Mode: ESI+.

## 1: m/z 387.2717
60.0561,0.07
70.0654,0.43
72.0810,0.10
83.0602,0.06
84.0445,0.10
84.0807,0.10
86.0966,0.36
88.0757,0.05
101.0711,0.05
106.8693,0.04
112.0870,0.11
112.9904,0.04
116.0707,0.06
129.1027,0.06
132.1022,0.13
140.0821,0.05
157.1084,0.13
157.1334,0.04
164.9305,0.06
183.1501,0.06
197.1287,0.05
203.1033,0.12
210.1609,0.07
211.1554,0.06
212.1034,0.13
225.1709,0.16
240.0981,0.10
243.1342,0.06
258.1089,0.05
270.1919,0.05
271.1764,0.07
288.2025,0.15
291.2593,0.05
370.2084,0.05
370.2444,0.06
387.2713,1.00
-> C17H35N6O4+; most likely C17H34N6O4 as [M+H]+. No structure assigned. Estimated probability 0.94. Eluted at 0.8 min.
Assigned peaks: m/z 70.0654 C4H8N+ | m/z 72.0810 C4H10N+ | m/z 83.0602 C4H7N2+ | m/z 84.0445 C4H6NO+ | m/z 84.0807 C5H10N+ | m/z 86.0966 C5H12N+ | m/z 88.0757 C4H10NO+ | m/z 101.0711 C4H9N2O+ | m/z 112.0870 C5H10N3+ | m/z 116.0707 C5H10NO2+ | m/z 129.1027 C6H13N2O+ | m/z 132.1022 C6H14NO2+ | m/z 140.0821 C6H10N3O+ | m/z 157.1084 C6H13N4O+ | m/z 157.1334 C8H17N2O+ | m/z 183.1501 C10H19N2O+ | m/z 197.1287 C10H17N2O2+ | m/z 210.1609 C11H20N3O+ | m/z 211.1554 C10H19N4O+ | m/z 212.1034 C9H14N3O3+ | m/z 225.1709 C11H21N4O+ | m/z 243.1342 C11H19N2O4+ | m/z 270.1919 C12H24N5O2+ | m/z 271.1764 C12H23N4O3+ | m/z 288.2025 C12H26N5O3+ loss of C5H9NO | m/z 370.2444 C17H32N5O4+ loss of NH3 | m/z 387.2713 precursor

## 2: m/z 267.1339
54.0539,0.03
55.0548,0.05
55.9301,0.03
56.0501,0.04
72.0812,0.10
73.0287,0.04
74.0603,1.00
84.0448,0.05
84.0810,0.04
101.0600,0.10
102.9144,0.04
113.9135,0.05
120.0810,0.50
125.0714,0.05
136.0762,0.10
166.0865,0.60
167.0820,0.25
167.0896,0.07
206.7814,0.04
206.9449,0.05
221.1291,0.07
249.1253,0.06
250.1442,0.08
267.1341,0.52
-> Tentative: H-Thr-Phe-OH (C13H18N2O4, [M+H]+), CC(O)C(N)C(=O)NC(Cc1ccccc1)C(=O)O, or a close isomer. Belongs to Carboxylic acids and derivatives. Eluted at 1.0 min.
Assigned peaks: m/z 56.0501 C3H6N+ | m/z 72.0812 C4H10N+ | m/z 73.0287 C3H5O2+ | m/z 74.0603 C3H8NO+ | m/z 84.0448 C4H6NO+ | m/z 84.0810 C5H10N+ | m/z 120.0810 C8H10N+ | m/z 136.0762 C8H10NO+ | m/z 166.0865 C9H12NO2+ | m/z 221.1291 C12H17N2O2+ loss of CH2O2 | m/z 267.1341 precursor

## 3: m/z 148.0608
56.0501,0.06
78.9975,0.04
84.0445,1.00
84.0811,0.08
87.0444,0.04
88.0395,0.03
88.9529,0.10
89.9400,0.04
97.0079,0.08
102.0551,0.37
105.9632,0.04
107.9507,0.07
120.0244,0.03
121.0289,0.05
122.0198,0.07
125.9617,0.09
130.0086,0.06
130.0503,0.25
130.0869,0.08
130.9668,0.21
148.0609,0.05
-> Best structure, with high confidence: glutamic acid, NC(CCC(=O)O)C(=O)O (C5H9NO4, [M+H]+). Class: Carboxylic acids and derivatives. Estimated probability 0.95. Eluted at 1.0 min.
Candidates for C5H9NO4 [M+H]+, with the chance of each: 95% glutamic acid, NC(CCC(=O)O)C(=O)O | 5% not listed
Assigned peaks: m/z 56.0501 C3H6N+ loss of C2H4O4 | m/z 84.0445 C4H6NO+ loss of CH2O2 + H2O | m/z 87.0444 C4H7O2+ loss of CH3NO2 | m/z 102.0551 C4H8NO2+ loss of CH2O2 | m/z 130.0503 C5H8NO3+ loss of H2O | m/z 148.0609 precursor

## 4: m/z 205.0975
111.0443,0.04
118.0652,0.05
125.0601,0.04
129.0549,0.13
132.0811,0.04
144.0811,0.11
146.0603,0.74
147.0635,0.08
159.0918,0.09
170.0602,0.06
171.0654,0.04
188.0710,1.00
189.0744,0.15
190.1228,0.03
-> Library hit: Tryptophan; C11H12N2O2; [M+H]+; NC(Cc1c[nH]c2ccccc12)C(=O)O. Ambiguous: O=C(O)CNCc1c[nH]c2ccccc12 fits too. (Organoheterocyclic compounds > Indoles and derivatives). Eluted at 1.1 min.
Assigned peaks: m/z 118.0652 C8H8N+ loss of C3H5NO2 | m/z 132.0811 C9H10N+ loss of C2H3NO2 | m/z 144.0811 C10H10N+ loss of CH3NO2 | m/z 146.0603 C9H8NO+ loss of C2H5NO | m/z 159.0918 C10H11N2+ loss of CH2O2 | m/z 170.0602 C11H8NO+ loss of H2O + NH3 | m/z 188.0710 C11H10NO2+ loss of NH3

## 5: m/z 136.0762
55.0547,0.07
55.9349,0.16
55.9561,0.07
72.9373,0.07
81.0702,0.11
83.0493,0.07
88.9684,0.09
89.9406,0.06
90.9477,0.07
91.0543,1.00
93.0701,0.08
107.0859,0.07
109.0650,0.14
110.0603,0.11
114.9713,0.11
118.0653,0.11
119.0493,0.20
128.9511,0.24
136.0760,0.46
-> Ion formula C8H10NO+; adduct and structure open. May be an in-source fragment. Estimated probability 1.00. Eluted at 1.4 min.
Assigned peaks: m/z 55.0547 C4H7+ loss of C4H3NO | m/z 81.0702 C6H9+ loss of C2HNO | m/z 83.0493 C5H7O+ loss of C3H3N | m/z 91.0543 C7H7+ loss of CH3NO | m/z 93.0701 C7H9+ loss of HNCO | m/z 109.0650 C7H9O+ loss of HCN | m/z 110.0603 C6H8NO+ loss of C2H2 | m/z 118.0653 C8H8N+ loss of H2O | m/z 119.0493 C8H7O+ loss of NH3 | m/z 136.0760 precursor

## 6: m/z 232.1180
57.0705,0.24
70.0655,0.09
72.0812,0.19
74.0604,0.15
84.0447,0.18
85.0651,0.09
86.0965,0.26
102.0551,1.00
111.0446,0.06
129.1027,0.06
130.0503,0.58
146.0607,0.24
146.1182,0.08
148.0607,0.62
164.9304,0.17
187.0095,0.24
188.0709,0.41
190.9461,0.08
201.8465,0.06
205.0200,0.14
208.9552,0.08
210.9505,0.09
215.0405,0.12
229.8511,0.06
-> C10H18NO5+; most likely C10H17NO5 as [M+H]+. No structure assigned. Class: Carboxylic acids and derivatives. Estimated probability 0.97. Eluted at 1.7 min.
Candidates for C10H17NO5 [M+H]+, with the chance of each: 15% CC(C)CC(=O)NC(CCC(=O)O)C(=O)O | 4% 2-(2-methylbutanoylamino)pentanedioic acid, CCC(C)C(=O)NC(CCC(=O)O)C(=O)O | 81% not listed
Assigned peaks: m/z 57.0705 C4H9+ | m/z 70.0655 C4H8N+ | m/z 72.0812 C4H10N+ | m/z 74.0604 C3H8NO+ | m/z 84.0447 C4H6NO+ | m/z 85.0651 C5H9O+ | m/z 86.0965 C5H12N+ | m/z 102.0551 C4H8NO2+ | m/z 111.0446 C6H7O2+ | m/z 130.0503 C5H8NO3+ | m/z 146.0607 C9H8NO+ loss of CH10O4 | m/z 146.1182 C7H16NO2+ loss of C3H2O3 | m/z 148.0607 C5H10NO4+ loss of C5H8O

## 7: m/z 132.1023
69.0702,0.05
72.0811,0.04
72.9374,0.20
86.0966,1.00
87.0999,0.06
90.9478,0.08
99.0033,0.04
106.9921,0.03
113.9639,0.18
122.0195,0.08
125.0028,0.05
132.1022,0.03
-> C6H14NO2+; most likely C6H13NO2 as [M+H]+. No structure assigned. Class: Carboxylic acids and derivatives. Estimated probability 0.99. Eluted at 1.7 min.
Candidates for C6H13NO2 [M+H]+, with the chance of each: 29% Leucine, CC(C)CC(N)C(=O)O | 12% Isoleucine, CCC(C)C(N)C(=O)O | 5% Norleucine, CCCCC(N)C(=O)O | 54% not listed
Assigned peaks: m/z 69.0702 C5H9+ loss of CH5NO2 | m/z 86.0966 C5H12N+ loss of CH2O2 | m/z 132.1022 precursor

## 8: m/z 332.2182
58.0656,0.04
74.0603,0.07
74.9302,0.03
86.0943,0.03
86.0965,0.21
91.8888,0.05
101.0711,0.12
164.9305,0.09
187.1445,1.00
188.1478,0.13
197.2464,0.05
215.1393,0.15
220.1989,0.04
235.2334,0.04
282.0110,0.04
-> C15H30N3O5+; most likely C15H29N3O5 as [M+H]+. No structure assigned. Estimated probability 0.95. Eluted at 1.8 min.
Candidates for C15H29N3O5 [M+H]+, with the chance of each: 16% Thr-Leu-Val, CC(C)CC(NC(=O)C(N)C(C)O)C(=O)NC(C(=O)O)C(C)C | 11% Thr-Ile-Val, CCC(C)C(NC(=O)C(N)C(C)O)C(=O)NC(C(=O)O)C(C)C | 73% not listed
Assigned peaks: m/z 74.0603 C3H8NO+ | m/z 86.0965 C5H12N+ | m/z 101.0711 C4H9N2O+ | m/z 187.1445 C9H19N2O2+ | m/z 215.1393 C10H19N2O3+

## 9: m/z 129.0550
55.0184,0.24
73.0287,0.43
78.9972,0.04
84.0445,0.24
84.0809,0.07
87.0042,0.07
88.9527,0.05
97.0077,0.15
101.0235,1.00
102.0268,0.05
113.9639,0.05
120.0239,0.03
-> Ion formula C6H9O3+; adduct and structure open. Another ion of the same compound would help confirm this. Estimated probability 0.95. Eluted at 1.8 min.
Assigned peaks: m/z 55.0184 C3H3O+ loss of C3H6O2 | m/z 73.0287 C3H5O2+ loss of C3H4O | m/z 101.0235 C4H5O3+ loss of C2H4

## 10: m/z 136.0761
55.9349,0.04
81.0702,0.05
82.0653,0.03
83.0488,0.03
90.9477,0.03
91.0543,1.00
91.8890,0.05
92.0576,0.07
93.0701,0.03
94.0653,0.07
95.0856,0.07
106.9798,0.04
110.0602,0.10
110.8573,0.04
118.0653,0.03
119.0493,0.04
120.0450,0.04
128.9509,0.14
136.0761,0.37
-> Ion formula C8H10NO+; adduct and structure open. Class: Benzene and substituted derivatives. Estimated probability 0.99. Eluted at 1.9 min.
Assigned peaks: m/z 81.0702 C6H9+ loss of C2HNO | m/z 91.0543 C7H7+ loss of CH3NO | m/z 94.0653 C6H8N+ loss of C2H2O | m/z 110.0602 C6H8NO+ loss of C2H2 | m/z 136.0761 precursor

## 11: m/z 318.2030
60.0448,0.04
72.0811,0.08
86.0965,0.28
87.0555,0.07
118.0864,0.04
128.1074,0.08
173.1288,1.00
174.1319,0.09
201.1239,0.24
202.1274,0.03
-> C14H28N3O5+; most likely C14H27N3O5 as [M+H]+. No structure assigned. Class: Carboxylic acids and derivatives. Estimated probability 0.99. Eluted at 1.9 min.
Candidates for C14H27N3O5 [M+H]+, with the chance of each: 35% Ser-Ile-Val, CCC(C)C(NC(=O)C(N)CO)C(=O)NC(C(=O)O)C(C)C | 11% Ser-Leu-Val, CC(C)CC(NC(=O)C(N)CO)C(=O)NC(C(=O)O)C(C)C | 54% not listed
Assigned peaks: m/z 72.0811 C4H10N+ | m/z 86.0965 C5H12N+ | m/z 87.0555 C3H7N2O+ | m/z 118.0864 C5H12NO2+ | m/z 128.1074 C7H14NO+ | m/z 173.1288 C8H17N2O2+ | m/z 201.1239 C9H17N2O3+

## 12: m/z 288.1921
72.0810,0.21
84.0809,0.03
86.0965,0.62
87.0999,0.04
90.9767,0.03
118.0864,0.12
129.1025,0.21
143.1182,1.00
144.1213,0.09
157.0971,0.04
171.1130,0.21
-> C13H26N3O4+; most likely C13H25N3O4 as [M+H]+. No structure assigned. Estimated probability 1.00. Eluted at 2.1 min.
Candidates for C13H25N3O4 [M+H]+, with the chance of each: 23% Gly-Ile-Val, CCC(C)C(NC(=O)CN)C(=O)NC(C(=O)O)C(C)C | 7% Gly-Leu-Val, CC(C)CC(NC(=O)CN)C(=O)NC(C(=O)O)C(C)C | 70% not listed
Assigned peaks: m/z 72.0810 C4H10N+ | m/z 86.0965 C5H12N+ | m/z 118.0864 C5H12NO2+ | m/z 129.1025 C6H13N2O+ | m/z 143.1182 C7H15N2O+ | m/z 157.0971 C7H13N2O2+ | m/z 171.1130 C8H15N2O2+

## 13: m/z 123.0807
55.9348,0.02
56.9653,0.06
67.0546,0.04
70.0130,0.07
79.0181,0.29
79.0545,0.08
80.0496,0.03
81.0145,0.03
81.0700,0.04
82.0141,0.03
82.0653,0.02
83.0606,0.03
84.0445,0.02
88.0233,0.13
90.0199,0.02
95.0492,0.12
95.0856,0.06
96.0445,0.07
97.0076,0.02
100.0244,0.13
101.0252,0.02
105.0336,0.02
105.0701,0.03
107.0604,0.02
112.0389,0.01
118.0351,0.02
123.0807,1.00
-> C8H11O+; most likely C8H10O as [M+H]+. No structure assigned. Estimated probability 0.95. Eluted at 2.1 min.
Assigned peaks: m/z 67.0546 C5H7+ loss of C3H4O | m/z 79.0181 C5H3O+ loss of C3H8 | m/z 79.0545 C6H7+ loss of C2H4O | m/z 81.0700 C6H9+ loss of C2H2O | m/z 95.0492 C6H7O+ loss of C2H4 | m/z 95.0856 C7H11+ loss of CO | m/z 105.0701 C8H9+ loss of H2O | m/z 123.0807 precursor

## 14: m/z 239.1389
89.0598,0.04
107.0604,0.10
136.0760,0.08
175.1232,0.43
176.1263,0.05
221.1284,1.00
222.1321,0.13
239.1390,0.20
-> C12H19N2O3+; most likely C12H18N2O3 as [M+H]+. No structure assigned. Class: Carboxylic acids and derivatives. Estimated probability 0.98. Eluted at 2.1 min.
Assigned peaks: m/z 107.0604 C6H7N2+ | m/z 136.0760 C8H10NO+ | m/z 175.1232 C11H15N2+ loss of CH2O2 + H2O | m/z 221.1284 C12H17N2O2+ loss of H2O | m/z 239.1390 precursor

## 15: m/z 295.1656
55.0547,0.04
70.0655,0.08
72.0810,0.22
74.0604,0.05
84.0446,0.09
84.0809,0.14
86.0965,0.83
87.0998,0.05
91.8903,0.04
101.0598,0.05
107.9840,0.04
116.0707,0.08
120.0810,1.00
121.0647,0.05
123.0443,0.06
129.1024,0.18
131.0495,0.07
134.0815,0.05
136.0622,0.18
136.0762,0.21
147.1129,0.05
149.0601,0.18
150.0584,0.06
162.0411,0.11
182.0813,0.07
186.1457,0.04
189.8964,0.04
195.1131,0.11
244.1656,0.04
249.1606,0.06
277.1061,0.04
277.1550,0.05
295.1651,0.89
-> Ion formula C15H23N2O4+; adduct and structure open. Class: Carboxylic acids and derivatives. Estimated probability 0.98. Eluted at 2.2 min.
Assigned peaks: m/z 70.0655 C4H8N+ | m/z 72.0810 C4H10N+ | m/z 74.0604 C3H8NO+ | m/z 84.0446 C4H6NO+ | m/z 84.0809 C5H10N+ | m/z 86.0965 C5H12N+ | m/z 101.0598 C5H9O2+ | m/z 116.0707 C5H10NO2+ | m/z 120.0810 C8H10N+ | m/z 121.0647 C8H9O+ | m/z 123.0443 C7H7O2+ | m/z 129.1024 C6H13N2O+ | m/z 131.0495 C9H7O+ | m/z 134.0815 C5H12NO3+ | m/z 136.0762 C8H10NO+ | m/z 147.1129 C6H15N2O2+ | m/z 149.0601 C9H9O2+ | m/z 182.0813 C9H12NO3+ | m/z 195.1131 C10H15N2O2+ | m/z 249.1606 C14H21N2O2+ loss of CH2O2 | m/z 277.1550 C15H21N2O3+ loss of H2O | m/z 295.1651 precursor

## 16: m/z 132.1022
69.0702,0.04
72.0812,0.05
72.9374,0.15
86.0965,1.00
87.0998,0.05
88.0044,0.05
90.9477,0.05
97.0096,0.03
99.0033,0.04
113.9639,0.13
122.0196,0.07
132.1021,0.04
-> Ion formula C6H14NO2+; adduct and structure open. Class: Carboxylic acids and derivatives. May be an in-source fragment. Estimated probability 1.00. Eluted at 2.2 min.
Assigned peaks: m/z 69.0702 C5H9+ loss of CH5NO2 | m/z 72.0812 C4H10N+ loss of C2H4O2 | m/z 86.0965 C5H12N+ loss of CH2O2 | m/z 132.1021 precursor

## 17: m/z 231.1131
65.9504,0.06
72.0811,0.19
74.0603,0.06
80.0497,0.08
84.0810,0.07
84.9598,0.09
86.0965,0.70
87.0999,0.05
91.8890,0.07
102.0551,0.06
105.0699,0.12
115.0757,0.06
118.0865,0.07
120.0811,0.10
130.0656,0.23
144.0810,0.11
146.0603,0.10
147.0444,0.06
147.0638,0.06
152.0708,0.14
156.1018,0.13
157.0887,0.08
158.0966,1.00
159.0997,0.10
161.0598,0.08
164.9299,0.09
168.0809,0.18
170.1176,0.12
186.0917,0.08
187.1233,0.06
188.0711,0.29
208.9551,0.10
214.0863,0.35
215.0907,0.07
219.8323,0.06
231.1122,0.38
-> Ion formula C13H15N2O2+; adduct and structure open. Class: Harmala alkaloids. Estimated probability 1.00. Eluted at 2.2 min.
Assigned peaks: m/z 72.0811 C4H10N+ | m/z 74.0603 C3H8NO+ | m/z 80.0497 C5H6N+ | m/z 84.0810 C5H10N+ | m/z 102.0551 C4H8NO2+ | m/z 105.0699 C8H9+ | m/z 115.0757 C6H11O2+ | m/z 120.0811 C8H10N+ | m/z 130.0656 C9H8N+ | m/z 144.0810 C10H10N+ loss of C3H5NO2 | m/z 146.0603 C9H8NO+ loss of C4H7NO | m/z 147.0444 C9H7O2+ loss of C4H8N2 | m/z 152.0708 C8H10NO2+ loss of C5H5N | m/z 158.0966 C11H12N+ loss of C2H3NO2 | m/z 161.0598 C10H9O2+ loss of C3H6N2 | m/z 168.0809 C12H10N+ loss of CH5NO2 | m/z 186.0917 C12H12NO+ loss of CH3NO | m/z 187.1233 C12H15N2+ loss of CO2 | m/z 188.0711 C11H10NO2+ loss of C2H5N | m/z 214.0863 C13H12NO2+ loss of NH3 | m/z 231.1122 precursor

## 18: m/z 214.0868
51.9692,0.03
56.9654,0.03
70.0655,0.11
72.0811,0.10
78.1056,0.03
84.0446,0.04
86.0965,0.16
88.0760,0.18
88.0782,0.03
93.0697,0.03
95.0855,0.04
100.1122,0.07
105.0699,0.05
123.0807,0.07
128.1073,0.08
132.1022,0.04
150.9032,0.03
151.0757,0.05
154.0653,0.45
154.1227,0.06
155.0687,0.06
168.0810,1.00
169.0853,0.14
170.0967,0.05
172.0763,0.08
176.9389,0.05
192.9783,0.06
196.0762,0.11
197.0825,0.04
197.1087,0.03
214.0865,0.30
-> Ion formula C13H12NO2+; adduct and structure open. Estimated probability 0.99. May be an in-source fragment of scan 17. Eluted at 2.3 min.
Assigned peaks: m/z 105.0699 C8H9+ | m/z 154.0653 C11H8N+ loss of C2H4O2 | m/z 168.0810 C12H10N+ loss of CH2O2 | m/z 170.0967 C12H12N+ loss of CO2 | m/z 172.0763 C11H10NO+ loss of C2H2O | m/z 196.0762 C13H10NO+ loss of H2O | m/z 214.0865 precursor
